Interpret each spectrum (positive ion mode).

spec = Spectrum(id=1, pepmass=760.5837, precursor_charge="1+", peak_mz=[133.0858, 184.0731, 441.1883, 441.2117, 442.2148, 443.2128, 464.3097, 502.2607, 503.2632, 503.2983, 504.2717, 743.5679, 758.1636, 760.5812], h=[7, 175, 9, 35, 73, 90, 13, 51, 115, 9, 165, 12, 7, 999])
[M+H]+ of PC 34:1, C42H82NO8P (rule-based lipid annotation). Elutes at 2.2 min.
Fragment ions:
- 760.5812 = precursor
- 184.0731 = C5H15NO4P+

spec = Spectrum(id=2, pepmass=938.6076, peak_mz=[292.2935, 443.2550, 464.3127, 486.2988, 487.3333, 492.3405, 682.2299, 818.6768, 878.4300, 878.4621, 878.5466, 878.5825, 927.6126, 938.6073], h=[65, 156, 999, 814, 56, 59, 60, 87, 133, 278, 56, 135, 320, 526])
Not annotated. Elutes at 2.2 min.

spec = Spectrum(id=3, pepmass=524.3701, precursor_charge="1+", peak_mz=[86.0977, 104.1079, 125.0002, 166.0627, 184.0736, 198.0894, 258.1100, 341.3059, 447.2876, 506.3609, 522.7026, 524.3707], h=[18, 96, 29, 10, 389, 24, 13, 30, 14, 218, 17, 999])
Lipid: LPC 18:0 (C26H54NO7P, [M+H]+). The spectrum gives chain length, not branching or attachment site. Elutes at 2.4 min.
Fragment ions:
- 524.3707 = precursor
- 506.3609 = C26H53NO6P+ (loss of H2O)
- 341.3059 = C21H41O3+
- 198.0894 = C6H17NO4P+
- 184.0736 = C5H15NO4P+
- 125.0002 = C2H6O4P+
- 104.1079 = C5H14NO+
- 86.0977 = C5H12N+

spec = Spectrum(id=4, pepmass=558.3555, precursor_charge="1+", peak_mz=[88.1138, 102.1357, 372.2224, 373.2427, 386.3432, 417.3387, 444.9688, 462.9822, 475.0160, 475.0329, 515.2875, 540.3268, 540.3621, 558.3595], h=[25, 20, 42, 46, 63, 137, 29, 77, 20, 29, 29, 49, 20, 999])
Level 3: LPE 24:4 | C29H52NO7P | [M+H]+. Elutes at 2.6 min.
Fragment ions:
- 558.3595 = precursor
- 417.3387 = C27H45O3+
- 386.3432 = C26H44NO+

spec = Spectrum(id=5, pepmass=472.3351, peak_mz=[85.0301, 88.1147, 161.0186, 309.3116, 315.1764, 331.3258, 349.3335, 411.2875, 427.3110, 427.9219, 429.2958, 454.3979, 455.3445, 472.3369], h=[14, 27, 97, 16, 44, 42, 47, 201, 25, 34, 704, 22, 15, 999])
No annotation. Elutes at 2.8 min.

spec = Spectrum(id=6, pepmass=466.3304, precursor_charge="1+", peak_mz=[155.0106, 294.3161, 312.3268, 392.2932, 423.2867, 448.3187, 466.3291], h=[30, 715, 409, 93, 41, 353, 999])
Composition C23H49NO6P+; not identified further. Likely class: Glycerophospholipids. Elutes at 2.8 min.
Fragment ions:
- 466.3291 = precursor
- 448.3187 = C23H47NO5P+ (loss of H2O)
- 423.2867 = C21H44O6P+ (loss of C2H5N)
- 392.2932 = C20H43NO4P+ (loss of C3H6O2)
- 312.3268 = C20H42NO+
- 294.3161 = C20H40N+
- 155.0106 = C3H8O5P+

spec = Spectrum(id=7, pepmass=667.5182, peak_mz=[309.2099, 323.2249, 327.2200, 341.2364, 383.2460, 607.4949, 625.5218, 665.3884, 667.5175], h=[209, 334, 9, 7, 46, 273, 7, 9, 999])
No annotation. Elutes at 3.2 min.

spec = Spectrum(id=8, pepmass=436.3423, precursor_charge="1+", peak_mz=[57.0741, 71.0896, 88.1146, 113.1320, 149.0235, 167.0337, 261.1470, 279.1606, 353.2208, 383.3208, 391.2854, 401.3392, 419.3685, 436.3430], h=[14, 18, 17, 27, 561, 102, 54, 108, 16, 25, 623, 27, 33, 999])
Ion C26H46NO4+, likely [M+NH4]+ of C26H42O4; structure open. Likely class: Benzene and substituted derivatives. Elutes at 3.5 min.
Fragment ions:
- 436.3430 = precursor
- 391.2854 = C24H39O4+ (loss of C2H7N)
- 279.1606 = C16H23O4+
- 167.0337 = C8H7O4+
- 149.0235 = C8H5O3+
- 113.1320 = C8H17+

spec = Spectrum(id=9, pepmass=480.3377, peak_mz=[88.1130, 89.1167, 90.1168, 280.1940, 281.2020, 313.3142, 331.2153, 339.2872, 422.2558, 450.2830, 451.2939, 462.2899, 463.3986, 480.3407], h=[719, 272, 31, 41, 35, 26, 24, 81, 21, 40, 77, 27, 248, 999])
No annotation. Elutes at 3.5 min.

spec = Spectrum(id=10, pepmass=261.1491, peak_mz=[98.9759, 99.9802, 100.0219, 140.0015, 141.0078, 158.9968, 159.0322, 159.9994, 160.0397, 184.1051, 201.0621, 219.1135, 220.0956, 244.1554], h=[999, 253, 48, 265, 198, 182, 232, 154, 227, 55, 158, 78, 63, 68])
No annotation. Elutes at 3.6 min.

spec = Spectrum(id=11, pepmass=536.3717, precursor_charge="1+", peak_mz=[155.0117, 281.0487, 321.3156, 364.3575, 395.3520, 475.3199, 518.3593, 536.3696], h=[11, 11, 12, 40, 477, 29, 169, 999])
Lipid: LPE 22:1 (C27H54NO7P, [M+H]+). Elutes at 3.6 min.
Fragment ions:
- 536.3696 = precursor
- 518.3593 = C27H53NO6P+ (loss of H2O)
- 475.3199 = C25H48O6P+ (loss of C2H7NO)
- 395.3520 = C25H47O3+
- 364.3575 = C24H46NO+

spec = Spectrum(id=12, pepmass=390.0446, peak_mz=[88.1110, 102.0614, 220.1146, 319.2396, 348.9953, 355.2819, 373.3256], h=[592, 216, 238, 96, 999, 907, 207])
Unknown. Elutes at 3.8 min.

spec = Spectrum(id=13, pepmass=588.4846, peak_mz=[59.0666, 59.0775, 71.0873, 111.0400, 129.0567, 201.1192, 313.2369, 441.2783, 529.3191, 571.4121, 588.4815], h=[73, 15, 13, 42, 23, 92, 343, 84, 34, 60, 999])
No annotation. Elutes at 4.0 min.

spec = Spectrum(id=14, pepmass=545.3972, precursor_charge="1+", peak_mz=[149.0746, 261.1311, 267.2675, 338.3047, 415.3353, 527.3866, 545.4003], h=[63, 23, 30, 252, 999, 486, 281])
Ion C29H57N2O5S+, likely [M+H]+ of C29H56N2O5S; structure open. Likely class: Fatty Acyls. Elutes at 4.0 min.
Fragment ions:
- 545.4003 = precursor
- 527.3866 = C29H55N2O4S+ (loss of H2O)
- 338.3047 = C21H40NO2+
- 149.0746 = C5H13N2OS+
Chance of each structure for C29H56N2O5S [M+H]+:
- CCCCCCCCCCCCCCCCCC(=O)SCCNC(=O)CCNC(=O)C(O)C(C)(C)CO (in silico), p=0.17
- something else, p=0.83

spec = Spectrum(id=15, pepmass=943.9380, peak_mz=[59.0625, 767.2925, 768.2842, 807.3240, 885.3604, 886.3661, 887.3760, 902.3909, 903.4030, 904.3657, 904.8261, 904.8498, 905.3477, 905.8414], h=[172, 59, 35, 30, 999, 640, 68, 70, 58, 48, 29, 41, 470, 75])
No annotation. Elutes at 4.1 min.

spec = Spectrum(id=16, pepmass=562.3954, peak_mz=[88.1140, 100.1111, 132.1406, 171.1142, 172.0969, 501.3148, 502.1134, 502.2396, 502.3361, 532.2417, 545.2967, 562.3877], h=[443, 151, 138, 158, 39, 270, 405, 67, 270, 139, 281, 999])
Unknown. Elutes at 4.2 min.

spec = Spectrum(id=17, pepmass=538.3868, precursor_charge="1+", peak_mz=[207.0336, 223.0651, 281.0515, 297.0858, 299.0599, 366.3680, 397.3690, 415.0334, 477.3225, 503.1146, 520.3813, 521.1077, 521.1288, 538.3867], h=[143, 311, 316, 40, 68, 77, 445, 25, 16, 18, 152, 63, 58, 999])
Level 3: LPE 22:0 | C27H56NO7P | [M+H]+. The spectrum gives chain length, not branching or attachment site. Elutes at 4.4 min.
Fragment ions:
- 538.3867 = precursor
- 520.3813 = C27H55NO6P+ (loss of H2O)
- 397.3690 = C25H49O3+

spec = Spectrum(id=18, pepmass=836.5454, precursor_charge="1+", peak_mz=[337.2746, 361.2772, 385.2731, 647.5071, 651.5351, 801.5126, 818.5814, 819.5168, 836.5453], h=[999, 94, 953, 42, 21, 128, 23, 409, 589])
Ion C46H79NO10P+, likely [M+NH4]+ of C46H75O10P; structure open. Likely class: Glycerophospholipids. Elutes at 4.5 min.
Fragment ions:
- 836.5453 = precursor
- 819.5168 = C46H76O10P+ (loss of NH3)
- 801.5126 = C46H74O9P+ (loss of H2O + NH3)
- 337.2746 = C21H37O3+

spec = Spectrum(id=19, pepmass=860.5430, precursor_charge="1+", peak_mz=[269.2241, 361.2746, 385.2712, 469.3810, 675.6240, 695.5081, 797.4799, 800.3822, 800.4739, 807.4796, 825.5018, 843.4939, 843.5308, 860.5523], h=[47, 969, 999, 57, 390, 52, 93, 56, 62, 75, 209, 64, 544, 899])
Ion formula probably C48H79NO10P+. Elutes at 4.5 min.
Fragment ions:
- 860.5523 = precursor
- 797.4799 = C46H70O9P+ (loss of C2H9NO)
- 469.3810 = C28H54O3P+
- 385.2712 = C18H42O6P+
- 361.2746 = C23H37O3+

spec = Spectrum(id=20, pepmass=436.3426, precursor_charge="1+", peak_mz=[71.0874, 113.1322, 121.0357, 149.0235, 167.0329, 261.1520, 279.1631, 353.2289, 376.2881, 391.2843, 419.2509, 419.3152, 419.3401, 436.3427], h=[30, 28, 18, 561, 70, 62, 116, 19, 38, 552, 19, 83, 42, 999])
Ion C26H46NO4+, likely [M+NH4]+ of C26H42O4; structure open. Likely class: Benzene and substituted derivatives. Elutes at 4.5 min.
Fragment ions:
- 436.3427 = precursor
- 419.3152 = C26H43O4+ (loss of NH3)
- 391.2843 = C24H39O4+ (loss of C2H7N)
- 376.2881 = C23H38NO3+ (loss of C3H8O)
- 149.0235 = C8H5O3+
- 113.1322 = C8H17+

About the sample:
Organism: Mus musculus
Study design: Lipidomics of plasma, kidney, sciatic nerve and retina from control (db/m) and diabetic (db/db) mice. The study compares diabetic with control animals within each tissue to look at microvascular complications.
Material: sciatic nerve
Health: control
Enos background: +/+
Genotype: db/m
Title: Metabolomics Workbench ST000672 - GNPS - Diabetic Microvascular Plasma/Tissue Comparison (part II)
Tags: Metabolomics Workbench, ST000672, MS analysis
